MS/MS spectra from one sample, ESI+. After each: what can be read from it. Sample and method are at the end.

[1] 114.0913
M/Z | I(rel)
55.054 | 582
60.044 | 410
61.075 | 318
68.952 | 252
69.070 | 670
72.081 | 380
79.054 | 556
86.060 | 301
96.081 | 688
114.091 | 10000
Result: Composition C6H12NO+; not identified further. Retention 12.5 min. Energy setting: 35.
Possible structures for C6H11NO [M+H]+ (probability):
  Caprolactam, OC1=NCCCCC1 (0.30)
  Cyclohexanone oxime, ON=C1CCCCC1 (0.06)
  oxepan-2-imine, N=C1CCCCCO1 (0.03)
  other (0.61)
Fragment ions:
  114.091 C6H12NO+ precursor
  96.081 C6H10N+ (loss of H2O)
  86.060 C4H8NO+ (loss of C2H4)
  79.054 C6H7+ (loss of H2O + NH3)
  72.081 C4H10N+ (loss of C2H2O)
  69.070 C5H9+ (loss of CH3NO)
  60.044 C2H6NO+ (loss of C4H6)
  55.054 C4H7+ (loss of C2H5NO)

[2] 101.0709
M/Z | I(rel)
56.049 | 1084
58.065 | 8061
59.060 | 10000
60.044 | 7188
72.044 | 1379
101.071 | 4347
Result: Composition C4H9N2O+; not identified further. Retention 12.4 min. Energy setting: 35.
Fragment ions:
  101.071 C4H9N2O+ precursor
  72.044 C3H6NO+ (loss of CH3N)
  60.044 C2H6NO+ (loss of C2H3N)
  59.060 C2H7N2+ (loss of C2H2O)
  58.065 C3H8N+ (loss of HNCO)
  56.049 C3H6N+ (loss of CH3NO)

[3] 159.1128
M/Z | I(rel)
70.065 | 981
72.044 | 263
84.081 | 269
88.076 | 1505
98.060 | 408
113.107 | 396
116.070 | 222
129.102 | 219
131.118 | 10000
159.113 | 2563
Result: Composition C7H15N2O2+; not identified further. Retention 12.5 min. Energy setting: 35.
Fragment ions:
  159.113 C7H15N2O2+ precursor
  131.118 C6H15N2O+ (loss of CO)
  98.060 C5H8NO+ (loss of C2H7NO)
  88.076 C4H10NO+ (loss of C3H5NO)
  70.065 C4H8N+ (loss of C3H7NO2)

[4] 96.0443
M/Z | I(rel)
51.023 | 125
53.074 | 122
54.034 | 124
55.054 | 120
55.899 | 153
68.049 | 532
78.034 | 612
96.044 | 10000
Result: Composition C5H6NO+; not identified further. May be an in-source fragment. Retention 12.5 min. Energy setting: 35.
Fragment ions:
  96.044 C5H6NO+ precursor
  78.034 C5H4N+ (loss of H2O)
  68.049 C4H6N+ (loss of CO)
  54.034 C3H4N+ (loss of C2H2O)
  51.023 C4H3+ (loss of CH3NO)

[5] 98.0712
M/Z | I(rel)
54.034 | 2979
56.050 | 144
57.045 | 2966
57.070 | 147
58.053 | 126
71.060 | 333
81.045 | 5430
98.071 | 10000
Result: Composition C4H8N3+; not identified further. Retention 12.4 min. Energy setting: 35.
Fragment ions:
  98.071 C4H8N3+ precursor
  81.045 C4H5N2+ (loss of NH3)
  71.060 C3H7N2+ (loss of HCN)
  57.045 C2H5N2+ (loss of C2H3N)
  54.034 C3H4N+ (loss of CH4N2)

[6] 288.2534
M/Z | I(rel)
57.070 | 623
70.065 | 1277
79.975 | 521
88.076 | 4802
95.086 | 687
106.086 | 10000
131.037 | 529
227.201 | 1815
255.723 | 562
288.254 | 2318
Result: Neutral formula C16H33NO3 ([M+H]+); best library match Lauryl diethanolamide, SMILES CCCCCCCCCCCC(=O)N(CCO)CCO. Chain, branch and double-bond positions are not determined. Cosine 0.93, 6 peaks. Retention 12.4 min. Energy setting: 35.
Fragment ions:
  288.254 C16H34NO3+ precursor
  227.201 C14H27O2+ (loss of C2H7NO)
  106.086 C4H12NO2+
  95.086 C7H11+
  88.076 C4H10NO+
  70.065 C4H8N+
  57.070 C4H9+

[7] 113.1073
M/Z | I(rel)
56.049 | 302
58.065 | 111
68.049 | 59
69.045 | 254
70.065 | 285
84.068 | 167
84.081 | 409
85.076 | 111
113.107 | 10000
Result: C6H12N2, seen as [M+H]+. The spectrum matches 1,4-Diazabicyclo[2.2.2]octane, C1CN2CCN1CC2 (MSI level 2). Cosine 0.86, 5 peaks. Retention 12.5 min. Energy setting: 35.
Fragment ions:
  113.107 C6H13N2+ precursor
  84.081 C5H10N+ (loss of CH3N)
  70.065 C4H8N+ (loss of C2H5N)
  58.065 C3H8N+ (loss of C3H5N)
  56.049 C3H6N+ (loss of C3H7N)

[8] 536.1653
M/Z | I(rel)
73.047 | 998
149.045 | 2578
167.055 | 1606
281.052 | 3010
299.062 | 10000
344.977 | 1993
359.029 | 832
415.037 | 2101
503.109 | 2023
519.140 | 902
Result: No confident match or formula. Retention 12.4 min. Energy setting: 35.

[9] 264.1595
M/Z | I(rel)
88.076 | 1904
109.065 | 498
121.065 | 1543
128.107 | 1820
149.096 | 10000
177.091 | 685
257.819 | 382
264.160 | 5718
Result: Composition C15H22NO3+; not identified further. Retention 12.4 min. Energy setting: 35.
Fragment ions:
  264.160 C15H22NO3+ precursor
  177.091 C11H13O2+ (loss of C4H9NO)
  149.096 C10H13O+
  128.107 C7H14NO+
  121.065 C8H9O+
  109.065 C7H9O+
  88.076 C4H10NO+

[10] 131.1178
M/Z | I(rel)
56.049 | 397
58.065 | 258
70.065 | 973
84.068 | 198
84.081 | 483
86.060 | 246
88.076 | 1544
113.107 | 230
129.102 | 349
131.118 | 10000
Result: Level 3: C6H14N2O | [M+H]+ | 1-Piperazineethanol or isomer | OCCN1CCNCC1. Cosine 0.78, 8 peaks. Retention 12.4 min. Energy setting: 35.
Fragment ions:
  131.118 C6H15N2O+ precursor
  113.107 C6H13N2+ (loss of H2O)
  88.076 C4H10NO+ (loss of C2H5N)
  84.081 C5H10N+ (loss of CH5NO)
  70.065 C4H8N+ (loss of C2H7NO)
  58.065 C3H8N+ (loss of C3H7NO)
  56.049 C3H6N+ (loss of C3H9NO)

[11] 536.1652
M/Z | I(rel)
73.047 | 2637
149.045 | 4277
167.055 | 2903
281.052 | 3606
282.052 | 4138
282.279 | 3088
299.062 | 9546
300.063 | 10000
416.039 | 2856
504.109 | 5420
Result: No annotation. Retention 12.4 min. Energy setting: 35.

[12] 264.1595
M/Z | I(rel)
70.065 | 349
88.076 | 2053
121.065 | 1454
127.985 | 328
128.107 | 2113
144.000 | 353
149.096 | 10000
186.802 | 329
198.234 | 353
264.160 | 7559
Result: Composition C15H22NO3+; not identified further. Retention 12.5 min. Energy setting: 35.
Fragment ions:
  264.160 C15H22NO3+ precursor
  149.096 C10H13O+
  128.107 C7H14NO+
  121.065 C8H9O+
  88.076 C4H10NO+

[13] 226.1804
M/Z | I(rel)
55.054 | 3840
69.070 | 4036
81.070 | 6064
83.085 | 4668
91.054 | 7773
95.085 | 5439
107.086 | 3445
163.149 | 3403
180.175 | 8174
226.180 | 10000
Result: Composition C13H24NO2+; not identified further. Retention 12.5 min. Energy setting: 35.
Fragment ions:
  226.180 C13H24NO2+ precursor
  180.175 C12H22N+ (loss of CH2O2)
  163.149 C12H19+ (loss of CH5NO2)
  107.086 C8H11+
  95.085 C7H11+
  91.054 C7H7+
  83.085 C6H11+
  81.070 C6H9+
  69.070 C5H9+
  55.054 C4H7+

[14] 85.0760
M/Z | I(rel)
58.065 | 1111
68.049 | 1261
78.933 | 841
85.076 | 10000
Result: Composition C4H9N2+; not identified further. May be an in-source fragment. Retention 12.5 min. Energy setting: 35.
Fragment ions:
  85.076 C4H9N2+ precursor
  68.049 C4H6N+ (loss of NH3)
  58.065 C3H8N+ (loss of HCN)

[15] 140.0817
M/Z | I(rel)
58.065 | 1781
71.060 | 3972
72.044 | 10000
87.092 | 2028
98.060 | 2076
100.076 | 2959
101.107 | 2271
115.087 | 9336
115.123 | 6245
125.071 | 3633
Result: Composition C6H10N3O+; not identified further. Retention 12.5 min. Energy setting: 35.
Fragment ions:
  100.076 C5H10NO+ (loss of CN2)
  98.060 C5H8NO+ (loss of CH2N2)
  72.044 C3H6NO+ (loss of C3H4N2)
  71.060 C3H7N2+ (loss of C3H3NO)
  58.065 C3H8N+ (loss of C3H2N2O)

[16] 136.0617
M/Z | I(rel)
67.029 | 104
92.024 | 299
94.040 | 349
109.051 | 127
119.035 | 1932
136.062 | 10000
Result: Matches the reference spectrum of Adenine. Formula C5H5N5, ion [M+H]+, structure Nc1ncnc2[nH]cnc12. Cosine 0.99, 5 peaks. Retention 12.5 min. Energy setting: 35.
Fragment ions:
  136.062 C5H6N5+ precursor
  119.035 C5H3N4+ (loss of NH3)
  109.051 C4H5N4+ (loss of HCN)
  94.040 C4H4N3+ (loss of CH2N2)
  92.024 C4H2N3+ (loss of CH4N2)
  67.029 C3H3N2+ (loss of C2H3N3)

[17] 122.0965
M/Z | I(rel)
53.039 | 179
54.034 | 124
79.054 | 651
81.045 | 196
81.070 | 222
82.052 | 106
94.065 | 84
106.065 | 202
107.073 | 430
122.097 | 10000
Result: Composition C8H12N+; not identified further. Retention 12.5 min. Energy setting: 35.
Fragment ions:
  122.097 C8H12N+ precursor
  107.073 C7H9N+•
  106.065 C7H8N+ (loss of CH4)
  94.065 C6H8N+ (loss of C2H4)
  81.070 C6H9+ (loss of C2H3N)
  79.054 C6H7+ (loss of C2H5N)
  54.034 C3H4N+ (loss of C5H8)
  53.039 C4H5+ (loss of C4H7N)

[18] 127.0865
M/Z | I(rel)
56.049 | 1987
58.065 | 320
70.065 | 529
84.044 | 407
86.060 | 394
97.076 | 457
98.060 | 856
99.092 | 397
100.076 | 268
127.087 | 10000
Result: Composition C6H11N2O+; not identified further. Retention 12.4 min. Energy setting: 35.
Fragment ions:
  127.087 C6H11N2O+ precursor
  100.076 C5H10NO+ (loss of HCN)
  99.092 C5H11N2+ (loss of CO)
  98.060 C5H8NO+ (loss of CH3N)
  97.076 C5H9N2+ (loss of CH2O)
  86.060 C4H8NO+ (loss of C2H3N)
  84.044 C4H6NO+ (loss of C2H5N)
  70.065 C4H8N+ (loss of C2H3NO)
  58.065 C3H8N+ (loss of C3H3NO)
  56.049 C3H6N+ (loss of C3H5NO)

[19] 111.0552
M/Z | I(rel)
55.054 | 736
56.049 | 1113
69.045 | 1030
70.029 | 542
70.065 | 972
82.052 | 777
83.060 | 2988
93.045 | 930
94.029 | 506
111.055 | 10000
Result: Ion C5H7N2O+, likely [M+H]+ of C5H6N2O; structure open. Retention 12.5 min. Energy setting: 35.
Possible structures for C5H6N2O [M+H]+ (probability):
  1-(1H-imidazol-5-yl)ethanone, CC(=O)c1cnc[nH]1 (0.06)
  4-methylpyrimidin-2-ol, Cc1ccnc(=O)[nH]1 (0.04)
  4-amino-1H-pyridin-2-one, Nc1cc[nH]c(=O)c1 (0.03)
  1,2-diazabicyclo[3.2.0]hept-3-en-6-one, O=C1CN2NC=CC12 (0.03)
  other (0.84)
Fragment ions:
  111.055 C5H7N2O+ precursor
  94.029 C5H4NO+ (loss of NH3)
  93.045 C5H5N2+ (loss of H2O)
  83.060 C4H7N2+ (loss of CO)
  70.029 C3H4NO+ (loss of C2H3N)
  69.045 C3H5N2+ (loss of C2H2O)
  56.049 C3H6N+ (loss of C2HNO)
  55.054 C4H7+ (loss of CN2O)

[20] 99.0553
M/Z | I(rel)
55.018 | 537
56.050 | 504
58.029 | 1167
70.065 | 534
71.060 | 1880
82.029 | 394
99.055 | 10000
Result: Composition C4H7N2O+; not identified further. Retention 12.5 min. Energy setting: 35.
Fragment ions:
  99.055 C4H7N2O+ precursor
  82.029 C4H4NO+ (loss of NH3)
  71.060 C3H7N2+ (loss of CO)
  58.029 C2H4NO+ (loss of C2H3N)
  56.050 C3H6N+ (loss of HNCO)
  55.018 C3H3O+ (loss of CH4N2)

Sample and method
Species: Homo sapiens
Acquired on: Thermo Orbitrap Fusion Lumos Tribrid
Study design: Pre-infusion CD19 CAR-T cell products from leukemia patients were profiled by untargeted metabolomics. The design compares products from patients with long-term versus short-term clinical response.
Sample: clinical group: leukemia; method: HILIC positive mode; material: pre-infusion CD19 CAR-T cells; outcome: Short term responders; sample source: CAR-T cells
Project: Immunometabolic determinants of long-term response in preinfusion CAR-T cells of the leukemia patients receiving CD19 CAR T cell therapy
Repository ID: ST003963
